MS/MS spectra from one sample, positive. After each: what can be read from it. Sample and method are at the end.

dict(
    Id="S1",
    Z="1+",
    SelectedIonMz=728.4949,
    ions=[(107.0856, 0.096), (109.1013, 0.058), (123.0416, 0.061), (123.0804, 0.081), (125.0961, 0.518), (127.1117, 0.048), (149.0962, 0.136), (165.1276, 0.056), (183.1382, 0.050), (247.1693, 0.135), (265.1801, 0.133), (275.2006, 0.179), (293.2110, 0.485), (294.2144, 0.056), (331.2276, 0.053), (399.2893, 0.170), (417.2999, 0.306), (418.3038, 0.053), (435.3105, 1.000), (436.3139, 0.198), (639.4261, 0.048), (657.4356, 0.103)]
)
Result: Ion C39H70NO11+, likely [M+NH4]+ of C39H66O11; structure open. Confidence 0.99. Elutes at 7.9 min.
Fragment ions: 107.0856 C8H11+; 109.1013 C8H13+; 123.0804 C8H11O+; 125.0961 C8H13O+; 127.1117 C8H15O+; 149.0962 C10H13O+; 165.1276 C11H17O+; 183.1382 C11H19O2+; 247.1693 C16H23O2+; 265.1801 C16H25O3+; 275.2006 C18H27O2+; 293.2110 C18H29O3+; 331.2276 C21H31O3+; 399.2893 C26H39O3+; 417.2999 C26H41O4+; 435.3105 C26H43O5+; 639.4261 C39H59O7+ (H11NO4 lost); 657.4356 C39H61O8+ (H9NO3 lost)
Possible structures for C39H66O11 [M+NH4]+ (probability): 0.16 O-Demethylabierixin, CC(=CC(C)C(=O)O)CCC(O)CC1CC(O)C(C)C2(O1)OC(C)(C1CCC(C)(C3OC(C4OC(O)(CO)C(C)CC4C)CC3C)O1)CC2C; 0.05 CC1CC(C)C(O)(CO)OC1C1CC(C)C(C2(C)CCC(C3(C)CC(C)C4(OC(CC5CCC(C)C(C(C)C(=O)O)O5)CC(O)C4C)O3)O2)O1 (in silico); 0.79 something else

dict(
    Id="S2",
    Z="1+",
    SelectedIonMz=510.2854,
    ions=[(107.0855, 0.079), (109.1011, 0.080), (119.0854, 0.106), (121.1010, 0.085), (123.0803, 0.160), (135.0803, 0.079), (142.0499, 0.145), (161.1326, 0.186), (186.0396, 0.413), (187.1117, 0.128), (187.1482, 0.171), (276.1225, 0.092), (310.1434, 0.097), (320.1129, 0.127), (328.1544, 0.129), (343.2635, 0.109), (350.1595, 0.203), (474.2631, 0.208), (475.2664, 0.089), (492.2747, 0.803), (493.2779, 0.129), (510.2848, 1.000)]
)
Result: The ion is C30H40NO6+. Confidence 0.99. Elutes at 7.5 min.
Fragment ions: 107.0855 C8H11+; 109.1011 C8H13+; 119.0854 C9H11+; 121.1010 C9H13+; 123.0803 C8H11O+; 135.0803 C9H11O+; 142.0499 C6H8NO3+; 161.1326 C12H17+; 186.0396 C7H8NO5+; 187.1117 C13H15O+; 187.1482 C14H19+; 276.1225 C15H18NO4+; 310.1434 C19H20NO3+; 320.1129 C16H18NO6+ (C14H22 lost); 328.1544 C19H22NO4+ (C11H18O2 lost); 343.2635 C23H35O2+ (C7H5NO4 lost); 350.1595 C18H24NO6+ (C12H16 lost); 474.2631 C30H36NO4+ (2 H2O lost); 492.2747 C30H38NO5+ (H2O lost); 510.2848 C30H40NO6+ precursor

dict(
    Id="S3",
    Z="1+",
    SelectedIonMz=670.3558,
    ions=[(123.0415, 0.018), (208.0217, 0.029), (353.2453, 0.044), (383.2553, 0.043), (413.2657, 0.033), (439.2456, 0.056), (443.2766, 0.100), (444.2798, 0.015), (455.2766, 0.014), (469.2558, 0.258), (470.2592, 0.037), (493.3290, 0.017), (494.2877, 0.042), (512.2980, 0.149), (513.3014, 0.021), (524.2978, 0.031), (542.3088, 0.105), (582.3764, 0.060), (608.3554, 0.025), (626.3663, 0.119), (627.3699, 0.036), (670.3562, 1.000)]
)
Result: Ion C35H53NNaO10+, likely [M+Na]+ of C35H53NO10; structure open. Confidence 0.96. Elutes at 7.6 min.
Fragment ions: 123.0415 C5H8NaO2+; 208.0217 C7H7NNaO5+; 353.2453 C22H34NaO2+; 383.2553 C23H36NaO3+; 413.2657 C24H38NaO4+; 443.2766 C25H40NaO5+; 455.2766 C26H40NaO5+; 524.2978 C29H43NNaO6+ (C6H10O4 lost); 608.3554 C34H51NNaO7+ (CH2O3 lost); 626.3663 C34H53NNaO8+ (CO2 lost); 670.3562 C35H53NNaO10+ precursor

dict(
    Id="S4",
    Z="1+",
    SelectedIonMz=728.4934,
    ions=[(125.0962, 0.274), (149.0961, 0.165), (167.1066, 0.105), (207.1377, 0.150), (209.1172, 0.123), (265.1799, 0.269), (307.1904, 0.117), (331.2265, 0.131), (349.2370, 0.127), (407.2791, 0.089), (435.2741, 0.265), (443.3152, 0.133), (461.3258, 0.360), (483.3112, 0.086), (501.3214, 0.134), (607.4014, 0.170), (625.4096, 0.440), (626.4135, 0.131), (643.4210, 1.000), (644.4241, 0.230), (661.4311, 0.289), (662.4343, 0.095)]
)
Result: Ion C39H70NO11+, likely [M+NH4]+ of C39H66O11; structure open. Confidence 0.98. Elutes at 8.8 min.
Fragment ions: 125.0962 C8H13O+; 149.0961 C10H13O+; 167.1066 C10H15O2+; 207.1377 C13H19O2+; 209.1172 C12H17O3+; 265.1799 C16H25O3+; 307.1904 C18H27O4+; 331.2265 C21H31O3+; 349.2370 C21H33O4+; 407.2791 C24H39O5+; 435.2741 C25H39O6+; 461.3258 C28H45O5+; 625.4096 C38H57O7+ (CH13NO4 lost); 643.4210 C38H59O8+ (CH11NO3 lost); 661.4311 C38H61O9+ (CH9NO2 lost)

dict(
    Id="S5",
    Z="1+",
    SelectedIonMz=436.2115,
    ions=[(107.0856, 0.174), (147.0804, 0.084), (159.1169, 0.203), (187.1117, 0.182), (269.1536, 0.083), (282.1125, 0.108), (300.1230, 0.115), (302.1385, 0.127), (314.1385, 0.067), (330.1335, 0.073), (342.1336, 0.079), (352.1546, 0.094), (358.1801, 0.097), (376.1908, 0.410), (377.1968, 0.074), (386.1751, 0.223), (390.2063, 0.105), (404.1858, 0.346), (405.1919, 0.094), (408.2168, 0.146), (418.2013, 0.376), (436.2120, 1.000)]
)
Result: The ion is C26H30NO5+. Confidence 1.00. Elutes at 6.5 min.
Fragment ions: 107.0856 C8H11+; 147.0804 C10H11O+; 159.1169 C12H15+; 187.1117 C13H15O+; 269.1536 C18H21O2+ (C8H9NO3 lost); 282.1125 C17H16NO3+ (C9H14O2 lost); 300.1230 C17H18NO4+ (C9H12O lost); 302.1385 C17H20NO4+ (C9H10O lost); 314.1385 C18H20NO4+ (C8H10O lost); 330.1335 C18H20NO5+ (C8H10 lost); 342.1336 C19H20NO5+ (C7H10 lost); 352.1546 C21H22NO4+ (C5H8O lost); 358.1801 C24H24NO2+ (C2H6O3 lost); 376.1908 C24H26NO3+ (C2H4O2 lost); 386.1751 C25H24NO3+ (CH6O2 lost); 390.2063 C25H28NO3+ (CH2O2 lost); 404.1858 C25H26NO4+ (CH4O lost); 408.2168 C25H30NO4+ (CO lost); 418.2013 C26H28NO4+ (H2O lost); 436.2120 C26H30NO5+ precursor

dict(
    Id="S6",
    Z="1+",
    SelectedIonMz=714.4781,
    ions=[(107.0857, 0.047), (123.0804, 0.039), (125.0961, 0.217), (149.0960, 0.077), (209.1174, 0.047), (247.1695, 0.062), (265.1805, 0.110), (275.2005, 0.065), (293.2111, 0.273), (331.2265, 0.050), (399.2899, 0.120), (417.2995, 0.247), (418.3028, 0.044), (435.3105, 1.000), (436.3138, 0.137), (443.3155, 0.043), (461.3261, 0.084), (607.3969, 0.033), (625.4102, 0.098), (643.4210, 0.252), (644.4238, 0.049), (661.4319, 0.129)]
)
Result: Ion C38H68NO11+, likely [M+NH4]+ of C38H64O11; structure open. Confidence 0.94. Elutes at 8.7 min.
Fragment ions: 107.0857 C8H11+; 125.0961 C8H13O+; 149.0960 C10H13O+; 209.1174 C12H17O3+; 247.1695 C16H23O2+; 265.1805 C16H25O3+; 275.2005 C18H27O2+; 293.2111 C18H29O3+; 331.2265 C21H31O3+; 417.2995 C26H41O4+; 435.3105 C26H43O5+; 461.3261 C28H45O5+; 625.4102 C38H57O7+ (H11NO4 lost); 643.4210 C38H59O8+ (H9NO3 lost); 661.4319 C38H61O9+ (2 H2O + NH3 lost)

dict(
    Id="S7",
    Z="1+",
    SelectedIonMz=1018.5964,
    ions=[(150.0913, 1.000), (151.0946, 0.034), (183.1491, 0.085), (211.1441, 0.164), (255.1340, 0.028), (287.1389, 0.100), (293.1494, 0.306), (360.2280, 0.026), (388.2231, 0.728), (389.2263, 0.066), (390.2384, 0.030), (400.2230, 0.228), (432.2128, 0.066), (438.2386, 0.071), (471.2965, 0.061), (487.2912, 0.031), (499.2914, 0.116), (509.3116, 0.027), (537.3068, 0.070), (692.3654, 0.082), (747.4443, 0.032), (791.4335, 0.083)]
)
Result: Ion C53H80N9O11+, likely [M+NH4]+ of C53H76N8O11; structure open. Likely class: Peptidomimetics. Confidence 0.96. Elutes at 7.2 min.
Fragment ions: 150.0913 C9H12NO+; 183.1491 C10H19N2O+; 211.1441 C11H19N2O2+; 287.1389 C16H19N2O3+; 692.3654 C37H50N5O8+

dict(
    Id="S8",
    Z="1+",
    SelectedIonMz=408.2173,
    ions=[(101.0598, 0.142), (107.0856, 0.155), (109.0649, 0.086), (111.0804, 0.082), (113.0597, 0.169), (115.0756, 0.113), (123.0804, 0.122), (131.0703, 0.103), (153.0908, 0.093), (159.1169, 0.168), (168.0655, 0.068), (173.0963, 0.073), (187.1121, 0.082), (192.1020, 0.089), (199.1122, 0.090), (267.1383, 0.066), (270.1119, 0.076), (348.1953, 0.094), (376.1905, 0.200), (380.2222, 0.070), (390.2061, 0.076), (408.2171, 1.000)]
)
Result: The ion is C25H30NO4+. Confidence 1.00. Elutes at 6.5 min.
Fragment ions: 101.0598 C5H9O2+; 107.0856 C8H11+; 109.0649 C7H9O+; 111.0804 C7H11O+; 113.0597 C6H9O2+; 115.0756 C6H11O2+; 123.0804 C8H11O+; 131.0703 C6H11O3+; 153.0908 C9H13O2+; 159.1169 C12H15+; 168.0655 C8H10NO3+; 173.0963 C12H13O+; 187.1121 C13H15O+; 192.1020 C11H14NO2+; 199.1122 C14H15O+; 267.1383 C18H19O2+ (C7H11NO2 lost); 270.1119 C16H16NO3+ (C9H14O lost); 348.1953 C23H26NO2+ (C2H4O2 lost); 376.1905 C24H26NO3+ (CH4O lost); 380.2222 C24H30NO3+ (CO lost); 390.2061 C25H28NO3+ (H2O lost); 408.2171 C25H30NO4+ precursor

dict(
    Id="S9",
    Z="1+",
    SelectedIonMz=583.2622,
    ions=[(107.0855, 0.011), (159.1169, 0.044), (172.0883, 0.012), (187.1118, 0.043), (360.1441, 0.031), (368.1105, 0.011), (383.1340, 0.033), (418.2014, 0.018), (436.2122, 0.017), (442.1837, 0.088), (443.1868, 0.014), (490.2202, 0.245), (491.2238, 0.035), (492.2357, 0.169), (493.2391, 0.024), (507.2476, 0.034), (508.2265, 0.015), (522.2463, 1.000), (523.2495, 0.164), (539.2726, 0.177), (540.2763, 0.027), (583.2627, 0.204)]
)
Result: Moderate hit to Geldanamycin, COc1c(O)cc2c(O)c1C=C(C)CC(OC)C(O)C(C)C=C(C)C(OC(N)=O)C(OC)C=CC=C(C)C(=O)N2; C29H40N2O9 as [M+Na]+. The formula is firmer than the structure. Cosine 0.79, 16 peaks. Elutes at 6.5 min.
Fragment ions: 107.0855 C8H11+; 159.1169 C12H15+; 187.1118 C13H15O+; 360.1441 C19H22NO6+; 368.1105 C18H19NNaO6+; 383.1340 C18H23O9+; 418.2014 C26H28NO4+ (C3H12NNaO5 lost); 436.2122 C26H30NO5+ (C3H10NNaO4 lost); 522.2463 C28H37NNaO7+ (CH3NO2 lost); 539.2726 C28H40N2NaO7+ (CO2 lost); 583.2627 C29H40N2NaO9+ precursor

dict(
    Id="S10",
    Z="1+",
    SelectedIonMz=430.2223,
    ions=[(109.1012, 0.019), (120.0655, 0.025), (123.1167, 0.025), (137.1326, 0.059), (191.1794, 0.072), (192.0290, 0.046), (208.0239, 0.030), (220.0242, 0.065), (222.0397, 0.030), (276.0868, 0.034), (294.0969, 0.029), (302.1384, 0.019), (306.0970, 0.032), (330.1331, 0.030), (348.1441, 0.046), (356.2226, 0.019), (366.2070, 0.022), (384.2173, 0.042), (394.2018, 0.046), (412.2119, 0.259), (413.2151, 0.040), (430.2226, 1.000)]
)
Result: Ion C24H32NO6+, likely [M+H]+ of C24H31NO6; structure open. Confidence 0.90. Elutes at 6.4 min.
Fragment ions: 109.1012 C8H13+; 120.0655 C4H10NO3+; 123.1167 C9H15+; 137.1326 C10H17+; 191.1794 C14H23+; 192.0290 C9H6NO4+; 208.0239 C9H6NO5+; 220.0242 C10H6NO5+; 222.0397 C10H8NO5+; 276.0868 C14H14NO5+ (C10H18O lost); 294.0969 C14H16NO6+ (C10H16 lost); 302.1384 C17H20NO4+ (C7H12O2 lost); 306.0970 C15H16NO6+ (C9H16 lost); 330.1331 C18H20NO5+ (C6H12O lost); 348.1441 C18H22NO6+ (C6H10 lost); 356.2226 C22H30NO3+ (C2H2O3 lost); 366.2070 C23H28NO3+ (CH2O2 + H2O lost); 384.2173 C23H30NO4+ (CH2O2 lost); 394.2018 C24H28NO4+ (2 H2O lost); 412.2119 C24H30NO5+ (H2O lost); 430.2226 C24H32NO6+ precursor

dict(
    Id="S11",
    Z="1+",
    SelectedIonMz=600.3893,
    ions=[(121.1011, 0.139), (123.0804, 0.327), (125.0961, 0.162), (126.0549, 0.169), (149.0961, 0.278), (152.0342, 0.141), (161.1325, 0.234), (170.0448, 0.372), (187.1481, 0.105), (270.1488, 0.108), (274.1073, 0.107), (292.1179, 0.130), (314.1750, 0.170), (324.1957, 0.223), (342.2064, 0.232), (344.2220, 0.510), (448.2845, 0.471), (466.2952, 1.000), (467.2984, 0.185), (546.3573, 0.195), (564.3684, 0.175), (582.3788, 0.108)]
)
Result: Tentative composition C35H54NO7+. Confidence 0.79. Elutes at 8.1 min.
Fragment ions: 121.1011 C9H13+; 123.0804 C8H11O+; 125.0961 C8H13O+; 126.0549 C6H8NO2+; 149.0961 C10H13O+; 152.0342 C7H6NO3+; 161.1325 C12H17+; 170.0448 C7H8NO4+; 187.1481 C14H19+; 270.1488 C17H20NO2+; 274.1073 C15H16NO4+; 292.1179 C15H18NO5+; 314.1750 C19H24NO3+; 324.1957 C21H26NO2+; 342.2064 C21H28NO3+; 344.2220 C21H30NO3+; 466.2952 C29H40NO4+ (C6H14O3 lost); 546.3573 C35H48NO4+ (3 H2O lost); 564.3684 C35H50NO5+ (2 H2O lost); 582.3788 C35H52NO6+ (H2O lost)

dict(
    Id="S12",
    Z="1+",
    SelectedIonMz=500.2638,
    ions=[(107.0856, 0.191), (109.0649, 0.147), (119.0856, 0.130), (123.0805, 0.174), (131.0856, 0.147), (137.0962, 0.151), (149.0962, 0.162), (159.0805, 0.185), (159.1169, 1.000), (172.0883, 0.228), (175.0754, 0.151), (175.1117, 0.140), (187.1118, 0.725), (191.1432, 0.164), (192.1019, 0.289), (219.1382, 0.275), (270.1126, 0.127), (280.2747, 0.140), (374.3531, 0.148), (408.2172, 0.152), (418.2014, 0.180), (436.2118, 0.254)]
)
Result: The ion is C28H38NO7+. Confidence 0.97. Elutes at 6.6 min.
Fragment ions: 107.0856 C8H11+; 109.0649 C7H9O+; 119.0856 C9H11+; 123.0805 C8H11O+; 131.0856 C10H11+; 137.0962 C9H13O+; 149.0962 C10H13O+; 159.0805 C11H11O+; 159.1169 C12H15+; 172.0883 C12H12O+•; 175.0754 C11H11O2+; 175.1117 C12H15O+; 187.1118 C13H15O+; 191.1432 C13H19O+; 192.1019 C11H14NO2+; 219.1382 C14H19O2+; 270.1126 C16H16NO3+; 408.2172 C25H30NO4+ (C3H8O3 lost); 418.2014 C26H28NO4+ (C2H10O3 lost); 436.2118 C26H30NO5+ (C2H8O2 lost)

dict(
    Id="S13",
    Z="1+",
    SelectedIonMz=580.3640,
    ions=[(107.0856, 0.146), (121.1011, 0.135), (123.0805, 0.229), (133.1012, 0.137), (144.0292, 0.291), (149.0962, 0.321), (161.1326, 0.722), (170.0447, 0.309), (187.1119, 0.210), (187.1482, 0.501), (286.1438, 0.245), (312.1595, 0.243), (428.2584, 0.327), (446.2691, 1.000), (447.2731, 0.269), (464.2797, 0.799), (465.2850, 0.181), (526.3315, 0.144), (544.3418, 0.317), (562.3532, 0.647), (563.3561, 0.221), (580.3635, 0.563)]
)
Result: Tentative composition C35H50NO6+. Another ion of the same compound would help confirm this. Confidence 0.79. Elutes at 7.4 min.
Fragment ions: 107.0856 C8H11+; 121.1011 C9H13+; 123.0805 C8H11O+; 133.1012 C10H13+; 144.0292 C5H6NO4+; 149.0962 C10H13O+; 161.1326 C12H17+; 170.0447 C7H8NO4+; 187.1119 C13H15O+; 187.1482 C14H19+; 286.1438 C17H20NO3+; 312.1595 C19H22NO3+; 446.2691 C29H36NO3+ (C6H14O3 lost); 464.2797 C29H38NO4+ (C6H12O2 lost); 526.3315 C35H44NO3+ (3 H2O lost); 544.3418 C35H46NO4+ (2 H2O lost); 562.3532 C35H48NO5+ (H2O lost); 580.3635 C35H50NO6+ precursor

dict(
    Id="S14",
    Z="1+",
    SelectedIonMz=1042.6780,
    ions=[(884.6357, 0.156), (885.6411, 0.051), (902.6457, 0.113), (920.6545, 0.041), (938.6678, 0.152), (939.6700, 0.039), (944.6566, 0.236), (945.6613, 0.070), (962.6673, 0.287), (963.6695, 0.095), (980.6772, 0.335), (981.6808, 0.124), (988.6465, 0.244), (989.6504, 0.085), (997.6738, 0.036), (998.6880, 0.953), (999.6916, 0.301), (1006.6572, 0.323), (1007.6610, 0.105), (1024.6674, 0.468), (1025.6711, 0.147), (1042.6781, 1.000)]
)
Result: Ion C54H96N3O16+, likely [M+H]+ of C54H95N3O16; structure open. Likely class: Macrolides and analogues. Confidence 0.93. Elutes at 6.6 min.
Fragment ions: 884.6357 C51H86N3O9+ (C3H10O7 lost); 920.6545 C51H90N3O11+ (C3H6O5 lost); 938.6678 C51H92N3O12+ (C3H4O4 lost); 944.6566 C53H90N3O11+ (CH6O5 lost); 962.6673 C53H92N3O12+ (CH4O4 lost); 980.6772 C53H94N3O13+ (CH2O3 lost); 988.6465 C54H90N3O13+ (3 H2O lost); 998.6880 C53H96N3O14+ (CO2 lost); 1006.6572 C54H92N3O14+ (2 H2O lost); 1024.6674 C54H94N3O15+ (H2O lost); 1042.6781 C54H96N3O16+ precursor

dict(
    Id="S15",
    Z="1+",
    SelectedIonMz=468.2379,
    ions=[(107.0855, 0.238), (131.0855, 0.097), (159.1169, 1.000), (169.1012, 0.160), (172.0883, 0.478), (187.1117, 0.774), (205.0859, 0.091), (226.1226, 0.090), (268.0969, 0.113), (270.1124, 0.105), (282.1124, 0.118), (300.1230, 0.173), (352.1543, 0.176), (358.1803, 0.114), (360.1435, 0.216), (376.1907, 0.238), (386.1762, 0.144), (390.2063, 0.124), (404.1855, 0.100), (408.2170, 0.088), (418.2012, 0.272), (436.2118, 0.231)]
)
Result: The ion is C27H34NO6+. Confidence 0.99. Elutes at 6.5 min.
Fragment ions: 107.0855 C8H11+; 131.0855 C10H11+; 159.1169 C12H15+; 169.1012 C13H13+; 172.0883 C12H12O+•; 187.1117 C13H15O+; 205.0859 C12H13O3+; 226.1226 C15H16NO+; 268.0969 C16H14NO3+; 270.1124 C16H16NO3+ (C11H18O3 lost); 282.1124 C17H16NO3+ (C10H18O3 lost); 300.1230 C17H18NO4+ (C10H16O2 lost); 352.1543 C21H22NO4+ (C6H12O2 lost); 358.1803 C24H24NO2+ (C3H10O4 lost); 360.1435 C19H22NO6+ (C8H12 lost); 376.1907 C24H26NO3+ (C3H8O3 lost); 386.1762 C25H24NO3+ (C2H10O3 lost); 390.2063 C25H28NO3+ (C2H6O3 lost); 404.1855 C25H26NO4+ (C2H8O2 lost); 408.2170 C25H30NO4+ (C2H4O2 lost); 418.2012 C26H28NO4+ (CH6O2 lost); 436.2118 C26H30NO5+ (CH4O lost)
Possible structures for C27H37NO8 [M+H-2H2O]+ (probability): 0.15 COC1CCC=C(C)C(=O)NC2=CC(=O)C(=O)C(=C2O)C2OC(C(C)C=C(C)C1O)C(OC)CC2C; 0.85 something else

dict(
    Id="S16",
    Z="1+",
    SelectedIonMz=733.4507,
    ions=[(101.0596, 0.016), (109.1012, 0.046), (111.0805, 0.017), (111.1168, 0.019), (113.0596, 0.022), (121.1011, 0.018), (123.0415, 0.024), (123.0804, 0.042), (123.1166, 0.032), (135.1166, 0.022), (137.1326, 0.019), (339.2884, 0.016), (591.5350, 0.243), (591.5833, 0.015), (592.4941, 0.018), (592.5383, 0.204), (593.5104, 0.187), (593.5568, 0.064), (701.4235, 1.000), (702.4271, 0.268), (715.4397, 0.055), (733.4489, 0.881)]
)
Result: Ion C39H66NaO11+, likely [M+Na]+ of C39H66O11; structure open. Another ion of the same compound would help confirm this. Confidence 0.93. Elutes at 7.8 min.
Fragment ions: 109.1012 C8H13+; 123.0804 C8H11O+; 701.4235 C38H62NaO10+ (CH4O lost); 715.4397 C39H64NaO10+ (H2O lost); 733.4489 C39H66NaO11+ precursor

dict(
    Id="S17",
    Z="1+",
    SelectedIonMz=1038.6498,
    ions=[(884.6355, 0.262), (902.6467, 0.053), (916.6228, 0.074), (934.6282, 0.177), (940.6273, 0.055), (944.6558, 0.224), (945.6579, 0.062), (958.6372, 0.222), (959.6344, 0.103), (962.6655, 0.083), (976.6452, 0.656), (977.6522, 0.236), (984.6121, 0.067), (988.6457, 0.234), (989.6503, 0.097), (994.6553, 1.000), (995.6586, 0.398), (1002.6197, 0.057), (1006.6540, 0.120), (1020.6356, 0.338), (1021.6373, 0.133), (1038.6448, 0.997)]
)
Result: No confident match or formula. Elutes at 6.9 min.

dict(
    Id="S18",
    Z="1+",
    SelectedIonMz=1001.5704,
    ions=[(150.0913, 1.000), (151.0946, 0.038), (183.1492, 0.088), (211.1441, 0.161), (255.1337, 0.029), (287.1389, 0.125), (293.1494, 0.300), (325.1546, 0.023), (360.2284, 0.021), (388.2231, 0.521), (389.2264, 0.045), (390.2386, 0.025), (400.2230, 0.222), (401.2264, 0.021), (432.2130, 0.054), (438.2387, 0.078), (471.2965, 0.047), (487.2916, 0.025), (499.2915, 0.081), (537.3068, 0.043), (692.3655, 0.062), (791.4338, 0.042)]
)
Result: Ion C53H77N8O11+, likely [M+H]+ of C53H76N8O11; structure open. Likely class: Peptidomimetics. Confidence 0.92. Elutes at 7.2 min.
Fragment ions: 150.0913 C9H12NO+; 183.1492 C10H19N2O+; 211.1441 C11H19N2O2+; 287.1389 C16H19N2O3+

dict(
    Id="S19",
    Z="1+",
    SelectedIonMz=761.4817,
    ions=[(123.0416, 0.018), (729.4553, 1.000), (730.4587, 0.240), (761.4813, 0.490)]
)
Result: Ion C41H70NaO11+, likely [M+Na]+ of C41H70O11; structure open. Confidence 0.97. Elutes at 8.3 min.
Fragment ions: 729.4553 C40H66NaO10+ (CH4O lost); 761.4813 C41H70NaO11+ precursor
Possible structures for C41H70O11 [M+Na]+ (probability): 0.07 COC1CC(CC(O)CCC(C)C=C(C)C(=O)O)OC2(OC(C)(C3CCC(C)(C4OC(C5OC(OC)(OC)C(C)CC5C)CC4C)O3)CC2C)C1C; 0.06 COC1CC(CC2CCC(C)C(C(C)C(=O)O)O2)OC2(OC(C)(C3CCC(C)(C4OC(C5OC(CO)(OC)C(C)CC5C)CC4C)O3)CC2C)C1C; 0.03 COC(=O)C(C)C1OC(CC2CC(OC)C(C)C3(O2)OC(C)(C2CCC(C)(C4OC(C5OC(O)(CO)C(C)CC5C)CC4C)O2)CC3C)CCC1C (in silico); 0.84 something else

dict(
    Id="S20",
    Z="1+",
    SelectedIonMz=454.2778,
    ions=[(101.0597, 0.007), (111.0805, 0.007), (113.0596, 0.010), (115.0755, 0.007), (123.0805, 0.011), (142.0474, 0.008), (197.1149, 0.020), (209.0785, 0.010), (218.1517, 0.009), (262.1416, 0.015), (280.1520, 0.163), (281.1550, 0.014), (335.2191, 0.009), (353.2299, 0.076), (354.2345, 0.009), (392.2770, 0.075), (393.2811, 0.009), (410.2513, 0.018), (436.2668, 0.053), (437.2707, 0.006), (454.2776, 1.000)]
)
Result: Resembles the [M+Na]+ spectrum of 3-hydroxy-2-[[3-(3-hydroxy-6-methylheptanoyl)oxy-8-methylnonanoyl]amino]propanoic acid (CC(C)CCCCC(CC(O)=NC(CO)C(=O)O)OC(=O)CC(O)CCC(C)C, m/z 440.2619); the precursor differs by +CH2. Formula C22H41NO7, [M+Na]+. The link is tentative. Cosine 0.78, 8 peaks. Elutes at 6.7 min.
Fragment ions: 142.0474 C4H9NNaO3+; 197.1149 C9H18NaO3+; 280.1520 C13H23NNaO4+ (C9H18O3 lost); 353.2299 C18H34NaO5+ (C4H7NO2 lost); 436.2668 C22H39NNaO6+ (H2O lost); 454.2776 C22H41NNaO7+ precursor

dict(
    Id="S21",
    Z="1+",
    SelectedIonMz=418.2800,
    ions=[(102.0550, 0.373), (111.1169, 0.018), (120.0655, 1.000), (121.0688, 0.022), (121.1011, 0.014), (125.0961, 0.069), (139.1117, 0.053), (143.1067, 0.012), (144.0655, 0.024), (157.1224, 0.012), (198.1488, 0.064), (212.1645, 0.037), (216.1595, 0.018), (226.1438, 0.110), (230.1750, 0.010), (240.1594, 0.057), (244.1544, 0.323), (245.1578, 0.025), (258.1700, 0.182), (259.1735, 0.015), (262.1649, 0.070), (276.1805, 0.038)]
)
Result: Ion C21H40NO7+, likely [M+H]+ of C21H39NO7; structure open. Likely class: Carboxylic acids and derivatives. Confidence 0.98. Elutes at 6.4 min.
Fragment ions: 102.0550 C4H8NO2+; 120.0655 C4H10NO3+; 125.0961 C8H13O+; 139.1117 C9H15O+; 198.1488 C11H20NO2+; 226.1438 C12H20NO3+ (C9H20O4 lost); 240.1594 C13H22NO3+ (C8H18O4 lost); 244.1544 C12H22NO4+ (C9H18O3 lost); 258.1700 C13H24NO4+ (C8H16O3 lost); 262.1649 C12H24NO5+ (C9H16O2 lost)

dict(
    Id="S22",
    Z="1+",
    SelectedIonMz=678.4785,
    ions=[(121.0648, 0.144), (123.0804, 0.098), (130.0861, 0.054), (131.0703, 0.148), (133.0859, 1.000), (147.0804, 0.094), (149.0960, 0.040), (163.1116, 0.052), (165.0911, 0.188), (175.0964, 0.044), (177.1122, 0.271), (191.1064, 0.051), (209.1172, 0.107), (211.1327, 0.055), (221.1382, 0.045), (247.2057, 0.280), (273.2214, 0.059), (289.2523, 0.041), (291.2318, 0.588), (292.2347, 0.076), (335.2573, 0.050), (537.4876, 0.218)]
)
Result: The ion is C35H68NO11+. Likely class: Phenol ethers. Confidence 0.96. Elutes at 7.7 min.
Fragment ions: 121.0648 C8H9O+; 123.0804 C8H11O+; 131.0703 C6H11O3+; 133.0859 C6H13O3+; 147.0804 C10H11O+; 149.0960 C10H13O+; 163.1116 C11H15O+; 165.0911 C10H13O2+; 175.0964 C8H15O4+; 177.1122 C8H17O4+; 191.1064 C12H15O2+; 209.1172 C12H17O3+; 211.1327 C12H19O3+; 221.1382 C10H21O5+; 247.2057 C17H27O+; 273.2214 C19H29O+; 289.2523 C20H33O+; 291.2318 C19H31O2+; 335.2573 C21H35O3+; 537.4876 C34H65O4+ (CH3NO7 lost)

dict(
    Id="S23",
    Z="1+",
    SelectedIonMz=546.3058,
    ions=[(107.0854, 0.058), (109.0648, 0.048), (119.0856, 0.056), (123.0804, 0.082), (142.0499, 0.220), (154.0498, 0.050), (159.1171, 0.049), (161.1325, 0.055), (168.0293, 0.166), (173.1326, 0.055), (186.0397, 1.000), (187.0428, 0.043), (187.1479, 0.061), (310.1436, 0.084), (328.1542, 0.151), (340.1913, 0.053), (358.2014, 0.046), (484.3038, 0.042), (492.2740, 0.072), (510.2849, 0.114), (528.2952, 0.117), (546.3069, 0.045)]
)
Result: Ion C30H44NO8+, likely [M+H]+ of C30H43NO8; structure open. Confidence 0.96. Elutes at 7.5 min.
Fragment ions: 107.0854 C8H11+; 109.0648 C7H9O+; 119.0856 C9H11+; 123.0804 C8H11O+; 142.0499 C6H8NO3+; 154.0498 C7H8NO3+; 159.1171 C12H15+; 161.1325 C12H17+; 168.0293 C7H6NO4+; 173.1326 C13H17+; 186.0397 C7H8NO5+; 187.1479 C14H19+; 310.1436 C19H20NO3+; 328.1542 C19H22NO4+; 340.1913 C21H26NO3+; 358.2014 C21H28NO4+ (C9H16O4 lost); 484.3038 C29H42NO5+ (CH2O3 lost); 492.2740 C30H38NO5+ (3 H2O lost); 510.2849 C30H40NO6+ (2 H2O lost); 528.2952 C30H42NO7+ (H2O lost); 546.3069 C30H44NO8+ precursor

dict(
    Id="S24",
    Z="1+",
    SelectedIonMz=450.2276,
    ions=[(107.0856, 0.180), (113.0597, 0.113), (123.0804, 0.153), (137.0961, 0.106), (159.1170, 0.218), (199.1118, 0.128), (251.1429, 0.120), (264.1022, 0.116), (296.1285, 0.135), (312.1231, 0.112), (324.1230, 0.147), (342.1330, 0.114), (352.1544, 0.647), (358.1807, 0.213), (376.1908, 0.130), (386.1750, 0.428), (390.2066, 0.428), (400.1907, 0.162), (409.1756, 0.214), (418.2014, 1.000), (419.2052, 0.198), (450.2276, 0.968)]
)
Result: Tentative composition C27H32NO5+. Confidence 0.79. Elutes at 6.5 min.
Fragment ions: 107.0856 C8H11+; 113.0597 C6H9O2+; 123.0804 C8H11O+; 137.0961 C9H13O+; 159.1170 C12H15+; 199.1118 C14H15O+; 251.1429 C18H19O+ (C9H13NO4 lost); 264.1022 C17H14NO2+ (C10H18O3 lost); 296.1285 C18H18NO3+ (C9H14O2 lost); 312.1231 C18H18NO4+ (C9H14O lost); 324.1230 C19H18NO4+ (C8H14O lost); 342.1330 C19H20NO5+ (C8H12 lost); 352.1544 C21H22NO4+ (C6H10O lost); 358.1807 C24H24NO2+ (C3H8O3 lost); 376.1908 C24H26NO3+ (C3H6O2 lost); 386.1750 C25H24NO3+ (C2H8O2 lost); 390.2066 C25H28NO3+ (C2H4O2 lost); 400.1907 C26H26NO3+ (CH6O2 lost); 418.2014 C26H28NO4+ (CH4O lost); 450.2276 C27H32NO5+ precursor

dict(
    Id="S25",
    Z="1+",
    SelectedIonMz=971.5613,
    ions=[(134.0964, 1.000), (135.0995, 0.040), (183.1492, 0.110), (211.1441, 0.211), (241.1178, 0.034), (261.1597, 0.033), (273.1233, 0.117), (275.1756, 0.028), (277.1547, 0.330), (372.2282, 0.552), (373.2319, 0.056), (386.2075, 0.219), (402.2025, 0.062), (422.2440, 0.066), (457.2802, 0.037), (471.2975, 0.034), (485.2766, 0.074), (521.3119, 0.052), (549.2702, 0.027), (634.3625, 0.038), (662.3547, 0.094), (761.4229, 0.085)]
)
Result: Ion C52H75N8O10+, likely [M+H]+ of C52H74N8O10; structure open. Confidence 0.92. Elutes at 7.5 min.
Fragment ions: 134.0964 C9H12N+; 183.1492 C10H19N2O+; 211.1441 C11H19N2O2+; 273.1233 C15H17N2O3+; 277.1547 C15H21N2O3+; 372.2282 C21H30N3O3+; 422.2440 C25H32N3O3+; 662.3547 C36H48N5O7+

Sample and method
Species: Streptomyces sp.
Instrument: Q Exactive
Study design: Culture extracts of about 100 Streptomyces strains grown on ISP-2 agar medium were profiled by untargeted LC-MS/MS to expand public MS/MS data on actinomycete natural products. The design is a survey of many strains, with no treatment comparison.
Time: 14 days
Material: culture extract
Extract: methanol
Medium: ISP-2 agar
Method: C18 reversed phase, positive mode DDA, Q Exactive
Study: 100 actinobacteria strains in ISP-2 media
